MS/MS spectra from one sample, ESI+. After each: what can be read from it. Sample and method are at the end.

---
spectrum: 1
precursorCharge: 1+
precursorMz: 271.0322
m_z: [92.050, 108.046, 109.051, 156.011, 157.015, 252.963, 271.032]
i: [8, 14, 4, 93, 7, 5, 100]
Neutral formula C9H10N4O2S2 ([M+H]+); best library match sulfamethizole, SMILES O=S(=O)(Nc1nnc(C)s1)c1ccc(N)cc1. RT = 2.5 min.
Annotated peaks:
271.032 precursor
156.011 C6H6NO2S+ (piece *S(=O)(=O)c1ccc(N)cc1)
108.046 C6H6NO+ (C3H5N3OS2 lost)
92.050 C6H6N+ (piece *c1ccc(N)cc1)

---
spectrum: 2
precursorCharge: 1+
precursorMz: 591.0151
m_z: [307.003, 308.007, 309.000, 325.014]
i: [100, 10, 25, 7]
The ion is C20H18Cl2N8NaO4S2+. Likely class: Benzene and substituted derivatives. Confidence 0.97. RT = 2.8 min

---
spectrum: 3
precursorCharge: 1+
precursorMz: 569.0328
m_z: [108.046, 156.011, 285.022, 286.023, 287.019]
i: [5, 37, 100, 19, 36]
The ion is C20H19Cl2N8O4S2+. Likely class: Benzene and substituted derivatives. Confidence 0.99. RT = 2.8 min.
Annotated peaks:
108.046 C6H6NO+

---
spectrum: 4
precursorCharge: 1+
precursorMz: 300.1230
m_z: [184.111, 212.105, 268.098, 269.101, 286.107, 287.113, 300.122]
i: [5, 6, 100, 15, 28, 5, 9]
C17H18NO4+; most likely C17H17NO4 as [M+H]+. No structure assigned. Likely class: Coumarins and derivatives. Confidence 1.00. RT = 4.6 min.
Annotated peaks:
300.122 precursor
286.107 C16H16NO4+ (CH2 lost)
268.098 C16H14NO3+ (CH4O lost)
212.105 C14H14NO+ (C3H4O3 lost)
184.111 C13H14N+ (C4H4O4 lost)
Structure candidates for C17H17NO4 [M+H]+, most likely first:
COC(=O)c1cc2cc3c4c(c2oc1=O)CCCN4CCC3 (in silico), p=0.20
not listed, p=0.80

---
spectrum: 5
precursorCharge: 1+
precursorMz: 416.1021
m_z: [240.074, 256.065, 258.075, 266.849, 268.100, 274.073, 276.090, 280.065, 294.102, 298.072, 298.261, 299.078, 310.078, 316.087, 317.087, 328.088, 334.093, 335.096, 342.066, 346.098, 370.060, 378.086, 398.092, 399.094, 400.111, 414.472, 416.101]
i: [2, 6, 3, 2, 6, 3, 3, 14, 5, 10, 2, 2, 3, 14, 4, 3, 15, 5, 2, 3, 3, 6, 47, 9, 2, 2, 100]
Best formula C24H12F3N3O as [M+H]+; not identified further. RT = 5.0 min.
Annotated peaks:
416.101 precursor
398.092 C24H11F3N3+ (H2O lost)
346.098 C23H12N3O+ (CHF3 lost)
317.087 C20H11F2N2+ (C4H2FNO lost)
280.065 C16H8F2N3+ (C8H5FO lost)
256.065 C14H8F2N3+ (C10H5FO lost)

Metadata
Instrument: maXis
Preparation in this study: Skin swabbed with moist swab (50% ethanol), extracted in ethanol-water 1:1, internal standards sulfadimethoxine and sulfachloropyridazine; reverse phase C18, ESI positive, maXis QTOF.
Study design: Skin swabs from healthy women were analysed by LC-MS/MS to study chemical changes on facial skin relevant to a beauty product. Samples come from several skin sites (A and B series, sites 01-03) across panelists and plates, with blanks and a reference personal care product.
This injection: method: C18 reverse phase, ESI positive, maXis; run type: pooled QC
Data set: Shiseido skin samples
Keywords: skin, beauty products
MassIVE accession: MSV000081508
